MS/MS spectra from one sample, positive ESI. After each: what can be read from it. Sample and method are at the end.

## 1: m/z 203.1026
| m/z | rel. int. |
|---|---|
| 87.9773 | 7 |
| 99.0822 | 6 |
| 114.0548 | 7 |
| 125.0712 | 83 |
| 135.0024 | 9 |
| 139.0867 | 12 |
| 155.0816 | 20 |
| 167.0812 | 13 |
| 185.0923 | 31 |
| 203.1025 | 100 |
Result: The ion is C8H15N2O4+. RT 323 s.
Fragment ions: m/z 203.1025 C8H15N2O4+ precursor | m/z 185.0923 C8H13N2O3+ loss of H2O | m/z 167.0812 C8H11N2O2+ loss of 2 H2O | m/z 155.0816 C7H11N2O2+ loss of CH4O2 | m/z 139.0867 C7H11N2O+ loss of CH2O2 + H2O | m/z 125.0712 C6H9N2O+ loss of C2H6O3 | m/z 114.0548 C5H8NO2+ loss of C3H7NO2

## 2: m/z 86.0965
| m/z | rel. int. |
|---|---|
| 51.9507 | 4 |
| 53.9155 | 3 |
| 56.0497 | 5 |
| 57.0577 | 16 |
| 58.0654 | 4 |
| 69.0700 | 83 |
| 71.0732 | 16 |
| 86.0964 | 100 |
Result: C5H12N+; most likely C5H11N as [M+H]+. No structure assigned. RT 329 s.
Fragment ions: m/z 86.0964 C5H12N+ precursor | m/z 69.0700 C5H9+ loss of NH3 | m/z 58.0654 C3H8N+ loss of C2H4 | m/z 56.0497 C3H6N+ loss of C2H6

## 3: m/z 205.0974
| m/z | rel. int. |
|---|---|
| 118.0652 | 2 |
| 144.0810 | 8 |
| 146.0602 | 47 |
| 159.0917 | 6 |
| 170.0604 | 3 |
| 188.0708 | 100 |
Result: Level 2: Tryptophan | C11H12N2O2 | [M+H]+ | NC(Cc1c[nH]c2ccccc12)C(=O)O The spectrum does not separate it from O=C(O)CNCc1c[nH]c2ccccc12. Belongs to Indoles and derivatives. RT 331 s.
Fragment ions: m/z 188.0708 C11H10NO2+ loss of NH3 | m/z 170.0604 C11H8NO+ loss of H2O + NH3 | m/z 159.0917 C10H11N2+ loss of CH2O2 | m/z 146.0602 C9H8NO+ loss of C2H5NO | m/z 144.0810 C10H10N+ loss of CH3NO2 | m/z 118.0652 C8H8N+ loss of C3H5NO2

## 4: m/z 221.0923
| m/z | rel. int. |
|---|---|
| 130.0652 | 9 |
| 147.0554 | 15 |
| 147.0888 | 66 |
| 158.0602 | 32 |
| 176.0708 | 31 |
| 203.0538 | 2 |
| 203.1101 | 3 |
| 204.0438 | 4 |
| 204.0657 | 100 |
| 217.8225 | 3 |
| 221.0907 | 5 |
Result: C11H13N2O3+; most likely C11H12N2O3 as [M+H]+. No structure assigned. RT 333 s.
Fragment ions: m/z 221.0907 C11H13N2O3+ precursor | m/z 204.0657 C11H10NO3+ loss of NH3 | m/z 176.0708 C10H10NO2+ loss of CH3NO | m/z 158.0602 C10H8NO+ loss of CH5NO2 | m/z 147.0554 C8H7N2O+ loss of C3H6O2 | m/z 130.0652 C9H8N+ loss of C2H5NO3
Structure candidates, most likely first: 5-hydroxy-l-tryptophan, NC(Cc1c[nH]c2ccc(O)cc12)C(=O)O as [M+H]+ (0.10) | Indole-3-pyrubate, O=C(O)C(=O)Cc1c[nH]c2ccccc12 as [M+NH4]+ (0.08) | Oxindolylalanine, NC(CC1C(=O)Nc2ccccc21)C(=O)O as [M+H]+ (0.05) | other (0.77)

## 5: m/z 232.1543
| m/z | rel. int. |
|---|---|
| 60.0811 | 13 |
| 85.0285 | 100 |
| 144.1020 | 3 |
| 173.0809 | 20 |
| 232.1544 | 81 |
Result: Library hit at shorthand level: CAR 4:0 | C11H22NO4 | [M]+. RT 376 s.
Fragment ions: m/z 232.1544 C11H22NO4+ precursor | m/z 173.0809 C8H13O4+ loss of C3H9N | m/z 144.1020 C7H14NO2+ loss of C4H8O2 | m/z 85.0285 C4H5O2+ | m/z 60.0811 C3H10N+

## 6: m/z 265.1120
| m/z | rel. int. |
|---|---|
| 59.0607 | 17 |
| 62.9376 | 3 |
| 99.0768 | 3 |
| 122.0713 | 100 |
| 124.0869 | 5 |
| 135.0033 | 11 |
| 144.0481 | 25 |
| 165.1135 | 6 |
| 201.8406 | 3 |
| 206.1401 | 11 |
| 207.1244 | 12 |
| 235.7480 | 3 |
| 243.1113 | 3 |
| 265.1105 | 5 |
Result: The ion is C12H17N4OS+. Class: Diazines. RT 382 s.
Fragment ions: m/z 265.1105 C12H17N4OS+ precursor | m/z 207.1244 C10H15N4O+ loss of C2H2S | m/z 165.1135 C8H13N4+ loss of C4H4OS | m/z 144.0481 C6H10NOS+ | m/z 124.0869 C6H10N3+ | m/z 122.0713 C6H8N3+ | m/z 59.0607 C2H7N2+

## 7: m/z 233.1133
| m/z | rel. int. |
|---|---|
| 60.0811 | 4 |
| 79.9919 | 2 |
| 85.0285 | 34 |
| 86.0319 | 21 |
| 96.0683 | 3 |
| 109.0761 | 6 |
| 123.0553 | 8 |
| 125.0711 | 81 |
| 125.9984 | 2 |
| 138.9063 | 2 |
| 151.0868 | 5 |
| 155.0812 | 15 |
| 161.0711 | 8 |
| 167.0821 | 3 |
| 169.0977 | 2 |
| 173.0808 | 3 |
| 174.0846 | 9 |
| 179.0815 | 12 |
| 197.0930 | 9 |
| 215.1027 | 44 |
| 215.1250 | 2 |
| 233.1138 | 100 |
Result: C9H17N2O5+; most likely C9H16N2O5 as [M+H]+. No structure assigned. Class: Azoles. RT 382 s.
Fragment ions: m/z 233.1138 C9H17N2O5+ precursor | m/z 215.1027 C9H15N2O4+ loss of H2O | m/z 197.0930 C9H13N2O3+ loss of 2 H2O | m/z 179.0815 C9H11N2O2+ loss of 3 H2O | m/z 161.0711 C9H9N2O+ loss of H8O4 | m/z 155.0812 C7H11N2O2+ loss of C2H6O3 | m/z 151.0868 C8H11N2O+ loss of CH6O4 | m/z 125.0711 C6H9N2O+ | m/z 123.0553 C6H7N2O+ | m/z 109.0761 C6H9N2+ | m/z 85.0285 C4H5O2+ | m/z 60.0811 C3H10N+
Structure candidates for C9H16N2O5 [M+H]+, most likely first: CC(O)c1ncc(C(O)C(O)C(O)CO)[nH]1 (0.14) | Cc1ncc(C(O)C(O)C(O)C(O)CO)[nH]1 (in silico) (0.07) | OCC(O)C(O)C(O)C(O)Cc1cnc[nH]1 (in silico) (0.07) | other (0.72)

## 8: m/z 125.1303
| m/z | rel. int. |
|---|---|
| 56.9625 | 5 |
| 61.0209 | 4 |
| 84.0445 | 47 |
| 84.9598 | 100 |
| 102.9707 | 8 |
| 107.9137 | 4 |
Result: Unknown. RT 383 s.

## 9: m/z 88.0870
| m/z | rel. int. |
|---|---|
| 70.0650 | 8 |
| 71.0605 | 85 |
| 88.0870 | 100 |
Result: C3H10N3+; most likely C3H9N3 as [M+H]+. No structure assigned. RT 385 s.
Fragment ions: m/z 88.0870 C3H10N3+ precursor | m/z 71.0605 C3H7N2+ loss of NH3

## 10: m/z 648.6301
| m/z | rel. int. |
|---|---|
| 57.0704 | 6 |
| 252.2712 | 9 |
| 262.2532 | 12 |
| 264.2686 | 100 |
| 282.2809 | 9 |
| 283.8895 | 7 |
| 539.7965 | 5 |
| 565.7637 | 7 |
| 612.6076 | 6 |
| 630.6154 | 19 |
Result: ceramide; Cer 18:1;O2/24:1; C42H81NO3; [M+H]+. RT 394 s.
Fragment ions: m/z 612.6076 C42H78NO+ loss of 2 H2O | m/z 264.2686 C18H34N+ | m/z 262.2532 C18H32N+ | m/z 57.0704 C4H9+

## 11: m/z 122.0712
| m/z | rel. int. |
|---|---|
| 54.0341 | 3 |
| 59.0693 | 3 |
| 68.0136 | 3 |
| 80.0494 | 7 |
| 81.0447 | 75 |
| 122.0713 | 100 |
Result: The ion is C6H8N3+. RT 398 s.
Fragment ions: m/z 122.0713 C6H8N3+ precursor | m/z 81.0447 C4H5N2+ loss of C2H3N | m/z 80.0494 C5H6N+ loss of CH2N2 | m/z 54.0341 C3H4N+ loss of C3H4N2

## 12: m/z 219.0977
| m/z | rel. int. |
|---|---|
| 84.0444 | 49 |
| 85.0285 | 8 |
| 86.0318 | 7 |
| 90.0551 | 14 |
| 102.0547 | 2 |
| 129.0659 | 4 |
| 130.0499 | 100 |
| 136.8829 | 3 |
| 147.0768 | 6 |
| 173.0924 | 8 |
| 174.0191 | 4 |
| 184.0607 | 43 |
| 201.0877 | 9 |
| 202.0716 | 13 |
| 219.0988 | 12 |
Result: C8H15N2O5+; most likely C8H14N2O5 as [M+H]+. No structure assigned. Class: Carboxylic acids and derivatives. RT 406 s.
Fragment ions: m/z 219.0988 C8H15N2O5+ precursor | m/z 202.0716 C8H12NO5+ loss of NH3 | m/z 201.0877 C8H13N2O4+ loss of H2O | m/z 184.0607 C8H10NO4+ loss of H2O + NH3 | m/z 173.0924 C7H13N2O3+ loss of CH2O2 | m/z 147.0768 C5H11N2O3+ loss of C3H4O2 | m/z 130.0499 C5H8NO3+ loss of C3H7NO2 | m/z 129.0659 C5H9N2O2+ loss of C3H6O3 | m/z 90.0551 C3H8NO2+ | m/z 85.0285 C4H5O2+ | m/z 84.0444 C4H6NO+
Structure candidates for C8H14N2O5 [M+H]+, most likely first: N-lactoylglutamine, CC(O)C(=O)NC(CCC(N)=O)C(=O)O (0.49) | other (0.51)

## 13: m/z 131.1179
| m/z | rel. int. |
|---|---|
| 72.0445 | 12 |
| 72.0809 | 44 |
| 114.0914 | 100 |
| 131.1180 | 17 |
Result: [M+H]+ of C6H14N2O: N-acetylputrescine, CC(=O)NCCCCN. Class: Carboximidic acids and derivatives. RT 407 s.
Fragment ions: m/z 131.1180 C6H15N2O+ precursor | m/z 114.0914 C6H12NO+ loss of NH3 | m/z 72.0809 C4H10N+ (*CCCCN) | m/z 72.0445 C3H6NO+ loss of C3H9N
Structure candidates for C6H14N2O [M+H]+, most likely first: N-acetylputrescine, CC(=O)NCCCCN (1.00) | other (0.00)

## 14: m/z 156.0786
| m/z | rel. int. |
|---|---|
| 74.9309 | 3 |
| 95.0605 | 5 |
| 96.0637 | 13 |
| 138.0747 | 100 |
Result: Not annotated. RT 407 s.

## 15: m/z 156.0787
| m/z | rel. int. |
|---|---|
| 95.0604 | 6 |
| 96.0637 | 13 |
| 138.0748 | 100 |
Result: Unassigned. RT 411 s.

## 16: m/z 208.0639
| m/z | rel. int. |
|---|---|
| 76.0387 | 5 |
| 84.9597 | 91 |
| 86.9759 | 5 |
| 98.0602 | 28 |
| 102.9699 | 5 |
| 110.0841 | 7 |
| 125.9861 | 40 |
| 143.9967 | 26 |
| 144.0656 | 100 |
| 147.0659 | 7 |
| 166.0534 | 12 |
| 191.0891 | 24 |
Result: C7H14NO4S+; most likely C7H13NO4S as [M+H]+. No structure assigned. Class: Carboxylic acids and derivatives. RT 413 s.
Fragment ions: m/z 166.0534 C5H12NO3S+ loss of C2H2O | m/z 147.0659 C6H11O4+ loss of CH3NS | m/z 144.0656 C6H10NO3+ loss of CH4OS | m/z 125.9861 CH4NO4S+ loss of C6H10 | m/z 98.0602 C5H8NO+ | m/z 76.0387 C2H6NO2+
Structure candidates for C7H13NO4S [M+H]+, most likely first: N-Acetylmethionine sulfoxide, CC(=O)NC(CCS(C)=O)C(=O)O (0.43) | other (0.57)

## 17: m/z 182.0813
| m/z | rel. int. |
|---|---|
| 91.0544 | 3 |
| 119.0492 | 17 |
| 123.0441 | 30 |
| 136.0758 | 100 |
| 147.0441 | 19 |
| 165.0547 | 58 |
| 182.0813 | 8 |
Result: Putatively Tyrosine (C9H11NO3, [M+H]+): NC(Cc1ccc(O)cc1)C(=O)O. RT 415 s.
Fragment ions: m/z 182.0813 C9H12NO3+ precursor | m/z 165.0547 C9H9O3+ loss of NH3 | m/z 147.0441 C9H7O2+ loss of H2O + NH3 | m/z 136.0758 C8H10NO+ loss of CH2O2 | m/z 123.0441 C7H7O2+ loss of C2H5NO | m/z 119.0492 C8H7O+ loss of CH5NO2 | m/z 91.0544 C7H7+ loss of C2H5NO3

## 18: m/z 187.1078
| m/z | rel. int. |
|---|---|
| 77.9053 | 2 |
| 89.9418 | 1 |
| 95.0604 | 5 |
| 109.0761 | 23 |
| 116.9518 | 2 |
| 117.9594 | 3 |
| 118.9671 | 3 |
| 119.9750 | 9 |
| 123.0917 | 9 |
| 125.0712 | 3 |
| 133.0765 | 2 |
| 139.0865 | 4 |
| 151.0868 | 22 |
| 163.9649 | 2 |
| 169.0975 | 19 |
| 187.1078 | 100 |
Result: C8H15N2O3+; most likely C8H14N2O3 as [M+H]+. No structure assigned. Class: Azoles. RT 416 s.
Fragment ions: m/z 187.1078 C8H15N2O3+ precursor | m/z 169.0975 C8H13N2O2+ loss of H2O | m/z 151.0868 C8H11N2O+ loss of 2 H2O | m/z 139.0865 C7H11N2O+ loss of CH4O2 | m/z 133.0765 C8H9N2+ loss of 3 H2O | m/z 125.0712 C6H9N2O+ loss of C2H6O2 | m/z 123.0917 C7H11N2+ loss of CH2O2 + H2O | m/z 109.0761 C6H9N2+ loss of C2H6O3 | m/z 95.0604 C5H7N2+ loss of C3H8O3

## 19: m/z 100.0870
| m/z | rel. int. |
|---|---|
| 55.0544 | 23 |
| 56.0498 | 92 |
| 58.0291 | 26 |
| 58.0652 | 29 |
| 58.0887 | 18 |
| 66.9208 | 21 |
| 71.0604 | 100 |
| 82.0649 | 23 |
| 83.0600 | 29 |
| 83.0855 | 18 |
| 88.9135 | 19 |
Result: C4H10N3+; most likely C4H9N3 as [M+H]+. No structure assigned. RT 423 s.
Fragment ions: m/z 83.0600 C4H7N2+ loss of NH3 | m/z 71.0604 C3H7N2+ loss of CH3N | m/z 58.0652 C3H8N+ loss of CH2N2 | m/z 56.0498 C3H6N+ loss of CH4N2

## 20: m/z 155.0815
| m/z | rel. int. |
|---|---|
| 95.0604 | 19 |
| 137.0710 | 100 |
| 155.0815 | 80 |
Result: C7H11N2O2+; most likely C7H10N2O2 as [M+H]+. No structure assigned. RT 425 s.
Fragment ions: m/z 155.0815 C7H11N2O2+ precursor | m/z 137.0710 C7H9N2O+ loss of H2O | m/z 95.0604 C5H7N2+ loss of C2H4O2

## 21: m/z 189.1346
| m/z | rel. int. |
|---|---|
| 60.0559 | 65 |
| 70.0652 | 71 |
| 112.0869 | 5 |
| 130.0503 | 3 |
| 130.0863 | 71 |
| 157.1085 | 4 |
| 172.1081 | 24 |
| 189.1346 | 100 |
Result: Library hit: Arginine methyl ester; C7H16N4O2; [M+H]+; COC(=O)C(N)CCCN=C(N)N. RT 441 s.
Fragment ions: m/z 189.1346 C7H17N4O2+ precursor | m/z 172.1081 C7H14N3O2+ loss of NH3 | m/z 157.1085 C6H13N4O+ loss of CH4O | m/z 130.0863 C6H12NO2+ (*CCCC(N)C(=O)OC) | m/z 112.0869 C5H10N3+ loss of C2H7NO2 | m/z 70.0652 C4H8N+

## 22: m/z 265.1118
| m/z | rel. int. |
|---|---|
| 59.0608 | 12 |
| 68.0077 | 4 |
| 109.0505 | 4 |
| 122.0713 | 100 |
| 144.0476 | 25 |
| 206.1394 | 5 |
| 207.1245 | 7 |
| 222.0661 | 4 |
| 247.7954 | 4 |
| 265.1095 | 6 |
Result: The ion is C12H17N4OS+. RT 450 s.
Fragment ions: m/z 265.1095 C12H17N4OS+ precursor | m/z 207.1245 C10H15N4O+ loss of C2H2S | m/z 144.0476 C6H10NOS+ | m/z 122.0713 C6H8N3+ | m/z 109.0505 C4H5N4+ | m/z 59.0608 C2H7N2+

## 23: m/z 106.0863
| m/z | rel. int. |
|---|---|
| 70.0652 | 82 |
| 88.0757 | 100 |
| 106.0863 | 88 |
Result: [M+H]+ of C4H11NO2: Diethanolamine, OCCNCCO. Class: Organonitrogen compounds. RT 467 s.
Fragment ions: m/z 106.0863 C4H12NO2+ precursor | m/z 88.0757 C4H10NO+ loss of H2O | m/z 70.0652 C4H8N+ loss of 2 H2O
Structure candidates for C4H11NO2 [M+H]+, most likely first: Diethanolamine, OCCNCCO (0.95) | other (0.05)

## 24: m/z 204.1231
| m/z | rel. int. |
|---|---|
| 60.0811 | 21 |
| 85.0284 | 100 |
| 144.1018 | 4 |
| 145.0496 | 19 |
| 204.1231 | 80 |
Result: The ion is C9H18NO4+. RT 481 s.
Fragment ions: m/z 204.1231 C9H18NO4+ precursor | m/z 145.0496 C6H9O4+ loss of C3H9N | m/z 85.0284 C4H5O2+ | m/z 60.0811 C3H10N+

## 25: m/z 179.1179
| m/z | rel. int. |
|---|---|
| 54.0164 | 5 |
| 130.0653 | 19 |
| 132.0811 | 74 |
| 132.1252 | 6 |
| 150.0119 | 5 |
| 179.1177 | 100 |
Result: The ion is C10H15N2O+. RT 486 s.
Fragment ions: m/z 179.1177 C10H15N2O+ precursor | m/z 132.0811 C9H10N+ loss of CH5NO | m/z 130.0653 C9H8N+ loss of CH7NO

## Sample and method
Mass spectrometer: Q Exactive HF
Study design: Study of how the MYC co-factor Host Cell Factor-1 contributes to MYC-driven gene expression in a B cell lymphoma model using loss and gain of function.
Preparation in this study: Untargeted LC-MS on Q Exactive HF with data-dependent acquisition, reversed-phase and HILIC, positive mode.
Sample metadata: run type: pooled QC; method: HILIC, positive mode, DDA
Dataset: Metabolomics Workbench ST001429 - GNPS MYC regulates ribosome biogenesis and mitochondrial gene expression programs through its interaction with Host Cell Factor-1
